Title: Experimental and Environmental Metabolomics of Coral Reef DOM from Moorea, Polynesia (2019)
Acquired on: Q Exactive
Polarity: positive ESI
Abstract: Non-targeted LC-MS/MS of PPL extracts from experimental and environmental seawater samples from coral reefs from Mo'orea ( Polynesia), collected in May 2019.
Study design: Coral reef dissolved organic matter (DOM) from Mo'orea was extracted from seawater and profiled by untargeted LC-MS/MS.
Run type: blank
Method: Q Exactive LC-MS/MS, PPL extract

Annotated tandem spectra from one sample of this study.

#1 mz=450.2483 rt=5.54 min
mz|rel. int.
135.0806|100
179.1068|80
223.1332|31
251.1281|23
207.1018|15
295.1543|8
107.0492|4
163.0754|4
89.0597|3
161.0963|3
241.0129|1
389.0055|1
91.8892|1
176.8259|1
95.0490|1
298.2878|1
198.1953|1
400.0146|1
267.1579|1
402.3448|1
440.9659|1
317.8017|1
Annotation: Likely formula C24H32O7 ([M+NH4]+, ion C24H36NO7+). Likely class: Benzene and substituted derivatives. Estimated probability 0.95.
Annotated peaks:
  107.0492 = C7H7O+
  135.0806 = C9H11O+
  179.1068 = C11H15O2+
  207.1018 = C12H15O3+
  223.1332 = C13H19O3+
  251.1281 = C14H19O4+
  295.1543 = C16H23O5+

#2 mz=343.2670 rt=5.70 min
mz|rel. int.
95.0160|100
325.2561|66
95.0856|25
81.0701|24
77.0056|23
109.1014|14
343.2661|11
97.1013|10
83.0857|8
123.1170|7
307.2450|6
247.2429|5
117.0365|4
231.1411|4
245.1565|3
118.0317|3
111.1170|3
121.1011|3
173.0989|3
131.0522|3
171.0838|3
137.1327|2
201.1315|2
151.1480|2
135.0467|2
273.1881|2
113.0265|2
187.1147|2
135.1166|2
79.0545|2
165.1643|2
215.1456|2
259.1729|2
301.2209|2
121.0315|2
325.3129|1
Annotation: Tentative composition C20H39O2S+. Estimated probability 0.76.
Annotated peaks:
  77.0056 = C2H5OS+
  81.0701 = C6H9+
  83.0857 = C6H11+
  95.0160 = C2H7O2S+
  95.0856 = C7H11+
  97.1013 = C7H13+
  109.1014 = C8H13+
  123.1170 = C9H15+
  247.2429 = C18H31+ loss of C2H8O2S
  307.2450 = C20H35S+ loss of 2 H2O
  325.2561 = C20H37OS+ loss of H2O
  343.2661 = precursor

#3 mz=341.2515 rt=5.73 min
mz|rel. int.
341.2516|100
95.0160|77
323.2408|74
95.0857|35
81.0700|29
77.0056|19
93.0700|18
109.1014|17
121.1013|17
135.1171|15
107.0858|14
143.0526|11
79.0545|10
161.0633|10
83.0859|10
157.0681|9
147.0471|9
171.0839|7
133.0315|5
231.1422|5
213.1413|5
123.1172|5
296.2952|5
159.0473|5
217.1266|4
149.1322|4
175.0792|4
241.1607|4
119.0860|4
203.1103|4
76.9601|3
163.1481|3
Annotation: Precursor ion composition C20H37O2S+; no structure assigned.
Annotated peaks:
  77.0056 = C2H5OS+
  79.0545 = C6H7+
  81.0700 = C6H9+
  83.0859 = C6H11+
  93.0700 = C7H9+
  95.0160 = C2H7O2S+
  95.0857 = C7H11+
  107.0858 = C8H11+
  109.1014 = C8H13+
  119.0860 = C9H11+
  121.1013 = C9H13+
  123.1172 = C9H15+
  133.0315 = C5H9O2S+
  135.1171 = C10H15+
  143.0526 = C7H11OS+
  147.0471 = C6H11O2S+
  149.1322 = C11H17+
  157.0681 = C8H13OS+
  159.0473 = C7H11O2S+
  161.0633 = C7H13O2S+
  171.0839 = C9H15OS+
  175.0792 = C8H15O2S+
  203.1103 = C10H19O2S+
  217.1266 = C11H21O2S+
  231.1422 = C12H23O2S+
  323.2408 = C20H35OS+ loss of H2O
  341.2516 = precursor

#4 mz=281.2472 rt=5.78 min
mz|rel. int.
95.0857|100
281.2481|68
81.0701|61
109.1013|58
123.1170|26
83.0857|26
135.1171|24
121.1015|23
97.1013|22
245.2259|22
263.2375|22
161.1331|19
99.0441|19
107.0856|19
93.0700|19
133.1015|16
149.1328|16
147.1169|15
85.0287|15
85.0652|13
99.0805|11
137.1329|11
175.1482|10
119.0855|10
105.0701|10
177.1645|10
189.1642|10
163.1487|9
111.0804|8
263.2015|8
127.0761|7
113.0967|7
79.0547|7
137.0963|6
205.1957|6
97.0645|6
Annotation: Ion formula C18H33O2+; adduct and structure open. Likely class: Fatty Acyls. Estimated probability 1.00.
Annotated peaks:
  79.0547 = C6H7+
  81.0701 = C6H9+
  83.0857 = C6H11+
  85.0287 = C4H5O2+
  85.0652 = C5H9O+
  93.0700 = C7H9+
  95.0857 = C7H11+
  97.0645 = C6H9O+
  97.1013 = C7H13+
  99.0441 = C5H7O2+
  99.0805 = C6H11O+
  105.0701 = C8H9+
  107.0856 = C8H11+
  109.1013 = C8H13+
  111.0804 = C7H11O+
  113.0967 = C7H13O+
  119.0855 = C9H11+
  121.1015 = C9H13+
  123.1170 = C9H15+
  127.0761 = C7H11O2+
  133.1015 = C10H13+
  135.1171 = C10H15+
  137.0963 = C9H13O+
  137.1329 = C10H17+
  147.1169 = C11H15+
  149.1328 = C11H17+
  163.1487 = C12H19+
  177.1645 = C13H21+
  205.1957 = C15H25+ loss of C3H8O2
  245.2259 = C18H29+ loss of 2 H2O
  263.2375 = C18H31O+ loss of H2O
  281.2481 = precursor

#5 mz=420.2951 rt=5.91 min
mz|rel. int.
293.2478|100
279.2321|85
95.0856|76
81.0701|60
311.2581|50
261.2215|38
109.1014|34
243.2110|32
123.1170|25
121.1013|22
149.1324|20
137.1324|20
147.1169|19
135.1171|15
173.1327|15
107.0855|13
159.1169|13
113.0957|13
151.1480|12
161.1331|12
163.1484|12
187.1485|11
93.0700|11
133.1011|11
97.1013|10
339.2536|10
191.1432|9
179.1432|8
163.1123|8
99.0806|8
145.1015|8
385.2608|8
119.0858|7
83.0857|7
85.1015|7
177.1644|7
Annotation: Likely formula C21H38O7 ([M+NH4]+, ion C21H42NO7+). Estimated probability 0.90.
Annotated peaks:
  81.0701 = C6H9+
  83.0857 = C6H11+
  85.1015 = C6H13+
  93.0700 = C7H9+
  95.0856 = C7H11+
  97.1013 = C7H13+
  99.0806 = C6H11O+
  107.0855 = C8H11+
  109.1014 = C8H13+
  113.0957 = C7H13O+
  119.0858 = C9H11+
  121.1013 = C9H13+
  123.1170 = C9H15+
  133.1011 = C10H13+
  135.1171 = C10H15+
  137.1324 = C10H17+
  145.1015 = C11H13+
  147.1169 = C11H15+
  149.1324 = C11H17+
  151.1480 = C11H19+
  159.1169 = C12H15+
  161.1331 = C12H17+
  163.1123 = C11H15O+
  163.1484 = C12H19+
  173.1327 = C13H17+
  177.1644 = C13H21+
  179.1432 = C12H19O+
  187.1485 = C14H19+
  191.1432 = C13H19O+
  243.2110 = C18H27+
  261.2215 = C18H29O+
  279.2321 = C18H31O2+
  293.2478 = C19H33O2+
  311.2581 = C19H35O3+
  339.2536 = C20H35O4+ loss of CH7NO3
  385.2608 = C21H37O6+ loss of H2O + NH3

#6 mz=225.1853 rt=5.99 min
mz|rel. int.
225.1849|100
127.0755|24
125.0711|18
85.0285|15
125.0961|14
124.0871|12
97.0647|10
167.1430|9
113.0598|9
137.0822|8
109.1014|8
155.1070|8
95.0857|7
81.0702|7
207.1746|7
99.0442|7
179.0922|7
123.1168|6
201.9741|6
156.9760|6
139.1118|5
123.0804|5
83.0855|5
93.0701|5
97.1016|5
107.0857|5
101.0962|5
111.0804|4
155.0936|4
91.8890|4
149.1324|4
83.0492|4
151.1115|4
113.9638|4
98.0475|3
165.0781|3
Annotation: Ion formula C14H25O2+; adduct and structure open. Estimated probability 1.00.
Annotated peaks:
  81.0702 = C6H9+
  83.0492 = C5H7O+
  83.0855 = C6H11+
  85.0285 = C4H5O2+
  93.0701 = C7H9+
  95.0857 = C7H11+
  97.0647 = C6H9O+
  97.1016 = C7H13+
  99.0442 = C5H7O2+
  101.0962 = C6H13O+
  107.0857 = C8H11+
  109.1014 = C8H13+
  111.0804 = C7H11O+
  113.0598 = C6H9O2+
  123.0804 = C8H11O+
  123.1168 = C9H15+
  125.0961 = C8H13O+
  127.0755 = C7H11O2+ loss of C7H14
  139.1118 = C9H15O+ loss of C5H10O
  149.1324 = C11H17+ loss of C3H8O2
  151.1115 = C10H15O+ loss of C4H10O
  155.1070 = C9H15O2+ loss of C5H10
  167.1430 = C11H19O+ loss of C3H6O
  207.1746 = C14H23O+ loss of H2O
  225.1849 = precursor

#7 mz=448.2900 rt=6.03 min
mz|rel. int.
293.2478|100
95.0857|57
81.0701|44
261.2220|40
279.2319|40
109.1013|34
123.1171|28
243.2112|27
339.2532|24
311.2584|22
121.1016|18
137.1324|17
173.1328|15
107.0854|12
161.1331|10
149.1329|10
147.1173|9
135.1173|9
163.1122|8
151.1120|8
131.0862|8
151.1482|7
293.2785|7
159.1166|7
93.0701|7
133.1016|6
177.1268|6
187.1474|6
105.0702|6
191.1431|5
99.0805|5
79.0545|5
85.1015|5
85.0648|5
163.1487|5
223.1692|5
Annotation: Likely formula C22H38O8 ([M+NH4]+, ion C22H42NO8+). Estimated probability 0.95.
Annotated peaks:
  79.0545 = C6H7+
  81.0701 = C6H9+
  85.0648 = C5H9O+
  85.1015 = C6H13+
  93.0701 = C7H9+
  95.0857 = C7H11+
  99.0805 = C6H11O+
  105.0702 = C8H9+
  107.0854 = C8H11+
  109.1013 = C8H13+
  121.1016 = C9H13+
  123.1171 = C9H15+
  131.0862 = C10H11+
  133.1016 = C10H13+
  135.1173 = C10H15+
  137.1324 = C10H17+
  147.1173 = C11H15+
  149.1329 = C11H17+
  151.1120 = C10H15O+
  151.1482 = C11H19+
  159.1166 = C12H15+
  161.1331 = C12H17+
  163.1122 = C11H15O+
  163.1487 = C12H19+
  173.1328 = C13H17+
  177.1268 = C12H17O+
  187.1474 = C14H19+
  191.1431 = C13H19O+
  223.1692 = C14H23O2+
  243.2112 = C18H27+
  279.2319 = C18H31O2+
  293.2478 = C19H33O2+
  311.2584 = C19H35O3+
  339.2532 = C20H35O4+

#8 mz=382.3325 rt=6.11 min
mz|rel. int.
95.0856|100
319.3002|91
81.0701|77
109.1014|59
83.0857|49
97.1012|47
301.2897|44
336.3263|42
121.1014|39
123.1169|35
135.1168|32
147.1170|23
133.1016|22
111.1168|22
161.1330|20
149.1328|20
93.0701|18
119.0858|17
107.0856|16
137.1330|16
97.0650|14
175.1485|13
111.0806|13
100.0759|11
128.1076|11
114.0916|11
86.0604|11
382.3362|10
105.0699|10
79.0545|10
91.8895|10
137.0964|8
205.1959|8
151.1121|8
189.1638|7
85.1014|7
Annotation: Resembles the [M+H]+ spectrum of FA 22:2 amide of glycine (m/z 394.3316); the precursor differs by -C. Likely C23H43NO3, observed as [M+H]+. The scaffold is a hypothesis.
Annotated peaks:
  79.0545 = C6H7+
  81.0701 = C6H9+
  83.0857 = C6H11+
  85.1014 = C6H13+
  93.0701 = C7H9+
  95.0856 = C7H11+
  97.0650 = C6H9O+
  97.1012 = C7H13+
  105.0699 = C8H9+
  107.0856 = C8H11+
  109.1014 = C8H13+
  111.0806 = C7H11O+
  111.1168 = C8H15+
  119.0858 = C9H11+
  121.1014 = C9H13+
  123.1169 = C9H15+
  133.1016 = C10H13+
  135.1168 = C10H15+
  137.1330 = C10H17+
  147.1170 = C11H15+
  149.1328 = C11H17+
  161.1330 = C12H17+
  175.1485 = C13H19+
  189.1638 = C14H21+
  205.1959 = C15H25+
  301.2897 = C22H37+ loss of CH7NO3
  319.3002 = C22H39O+ loss of CH5NO2
  336.3263 = C22H42NO+ loss of CH2O2
  382.3362 = precursor

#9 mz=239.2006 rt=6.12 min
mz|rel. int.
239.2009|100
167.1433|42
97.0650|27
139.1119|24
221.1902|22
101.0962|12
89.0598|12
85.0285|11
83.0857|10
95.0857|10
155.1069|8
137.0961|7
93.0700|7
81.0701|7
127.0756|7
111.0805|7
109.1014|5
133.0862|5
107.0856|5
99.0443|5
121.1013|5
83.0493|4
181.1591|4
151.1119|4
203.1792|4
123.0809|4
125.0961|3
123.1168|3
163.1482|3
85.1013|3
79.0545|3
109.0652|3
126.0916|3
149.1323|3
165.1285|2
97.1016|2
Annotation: Ion formula C15H27O2+; adduct and structure open. Estimated probability 1.00.
Annotated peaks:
  79.0545 = C6H7+
  81.0701 = C6H9+
  83.0493 = C5H7O+
  83.0857 = C6H11+
  85.0285 = C4H5O2+
  85.1013 = C6H13+
  93.0700 = C7H9+
  95.0857 = C7H11+
  97.0650 = C6H9O+
  97.1016 = C7H13+
  99.0443 = C5H7O2+
  101.0962 = C6H13O+
  107.0856 = C8H11+
  109.0652 = C7H9O+
  109.1014 = C8H13+
  111.0805 = C7H11O+
  121.1013 = C9H13+
  123.0809 = C8H11O+
  123.1168 = C9H15+
  125.0961 = C8H13O+
  127.0756 = C7H11O2+
  137.0961 = C9H13O+
  139.1119 = C9H15O+
  149.1323 = C11H17+ loss of C4H10O2
  151.1119 = C10H15O+ loss of C5H12O
  155.1069 = C9H15O2+ loss of C6H12
  163.1482 = C12H19+ loss of C3H8O2
  165.1285 = C11H17O+ loss of C4H10O
  167.1433 = C11H19O+ loss of C4H8O
  181.1591 = C12H21O+ loss of C3H6O
  203.1792 = C15H23+ loss of 2 H2O
  221.1902 = C15H25O+ loss of H2O
  239.2009 = precursor

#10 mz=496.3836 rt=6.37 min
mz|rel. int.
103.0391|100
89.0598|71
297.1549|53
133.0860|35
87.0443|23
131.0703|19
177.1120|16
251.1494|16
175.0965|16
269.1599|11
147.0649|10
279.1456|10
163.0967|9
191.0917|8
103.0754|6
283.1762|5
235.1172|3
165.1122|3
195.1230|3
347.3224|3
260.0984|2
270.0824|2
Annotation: Likely formula C25H50O8 ([M+NH4]+, ion C25H54NO8+). Estimated probability 0.92.
Annotated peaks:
  87.0443 = C4H7O2+
  89.0598 = C4H9O2+
  103.0391 = C4H7O3+
  103.0754 = C5H11O2+
  131.0703 = C6H11O3+
  133.0860 = C6H13O3+
  147.0649 = C6H11O4+
  163.0967 = C7H15O4+
  175.0965 = C8H15O4+
  177.1120 = C8H17O4+
  191.0917 = C8H15O5+
  251.1494 = C11H23O6+
  269.1599 = C11H25O7+
  283.1762 = C12H27O7+
  297.1549 = C12H25O8+

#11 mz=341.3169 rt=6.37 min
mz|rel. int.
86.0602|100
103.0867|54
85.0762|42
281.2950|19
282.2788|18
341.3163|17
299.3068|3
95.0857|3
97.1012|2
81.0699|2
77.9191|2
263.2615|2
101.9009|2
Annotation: Likely formula C20H40N2O2 ([M+H]+, ion C20H41N2O2+). Estimated probability 0.99.
Possible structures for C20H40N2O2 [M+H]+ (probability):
  CCCCCCCCCCCCCCCC(=O)NCCNC(C)=O (in silico) (20%)
  not listed (80%)
Annotated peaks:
  85.0762 = C4H9N2+
  86.0602 = C4H8NO+
  103.0867 = C4H11N2O+
  281.2950 = C18H37N2+ loss of C2H4O2
  282.2788 = C18H36NO+ loss of C2H5NO
  341.3163 = precursor

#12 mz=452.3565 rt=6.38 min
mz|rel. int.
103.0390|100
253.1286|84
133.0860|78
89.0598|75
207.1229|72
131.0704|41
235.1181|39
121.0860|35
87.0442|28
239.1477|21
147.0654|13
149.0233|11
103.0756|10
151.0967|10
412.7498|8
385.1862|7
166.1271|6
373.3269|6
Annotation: Likely formula C23H46O7 ([M+NH4]+, ion C23H50NO7+). Estimated probability 0.93.
Annotated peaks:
  87.0442 = C4H7O2+
  89.0598 = C4H9O2+
  103.0390 = C4H7O3+
  103.0756 = C5H11O2+
  121.0860 = C5H13O3+
  131.0704 = C6H11O3+
  133.0860 = C6H13O3+
  147.0654 = C6H11O4+
  151.0967 = C6H15O4+
  207.1229 = C9H19O5+
  235.1181 = C10H19O6+
  253.1286 = C10H21O7+

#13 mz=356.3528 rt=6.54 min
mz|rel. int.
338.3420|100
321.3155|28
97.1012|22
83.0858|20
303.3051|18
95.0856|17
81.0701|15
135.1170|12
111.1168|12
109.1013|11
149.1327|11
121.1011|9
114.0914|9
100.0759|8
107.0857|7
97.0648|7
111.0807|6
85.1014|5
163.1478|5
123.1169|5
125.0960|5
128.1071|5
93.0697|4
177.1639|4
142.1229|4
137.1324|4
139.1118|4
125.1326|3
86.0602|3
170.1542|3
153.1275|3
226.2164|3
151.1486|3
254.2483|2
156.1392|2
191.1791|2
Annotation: Ion formula C22H46NO2+; adduct and structure open. Likely class: Fatty Acyls. Estimated probability 1.00.
Annotated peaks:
  81.0701 = C6H9+
  83.0858 = C6H11+
  85.1014 = C6H13+
  93.0697 = C7H9+
  95.0856 = C7H11+
  97.0648 = C6H9O+
  97.1012 = C7H13+
  100.0759 = C5H10NO+
  107.0857 = C8H11+
  109.1013 = C8H13+
  111.0807 = C7H11O+
  111.1168 = C8H15+
  114.0914 = C6H12NO+
  121.1011 = C9H13+
  123.1169 = C9H15+
  125.0960 = C8H13O+
  128.1071 = C7H14NO+
  135.1170 = C10H15+
  149.1327 = C11H17+
  163.1478 = C12H19+
  177.1639 = C13H21+
  303.3051 = C22H39+ loss of 2 H2O + NH3
  321.3155 = C22H41O+ loss of H2O + NH3
  338.3420 = C22H44NO+ loss of H2O

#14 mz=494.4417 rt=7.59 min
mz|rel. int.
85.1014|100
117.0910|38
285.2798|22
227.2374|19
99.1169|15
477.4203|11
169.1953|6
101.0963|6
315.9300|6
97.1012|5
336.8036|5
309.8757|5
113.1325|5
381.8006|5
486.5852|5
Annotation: Likely formula C27H56O6 ([M+NH4]+, ion C27H60NO6+). Estimated probability 0.97.
Possible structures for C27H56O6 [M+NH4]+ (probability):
  CCCCCCCCCCCCOCC(C)OCC(C)OCC(C)OCC(C)OCC(C)O (in silico) (20%)
  CCCCCCCCCCCCOC(C)COC(C)COC(C)COC(C)COC(C)CO (7%)
  not listed (73%)
Annotated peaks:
  85.1014 = C6H13+
  97.1012 = C7H13+
  99.1169 = C7H15+
  101.0963 = C6H13O+
  113.1325 = C8H17+
  117.0910 = C6H13O2+
  169.1953 = C12H25+
  227.2374 = C15H31O+
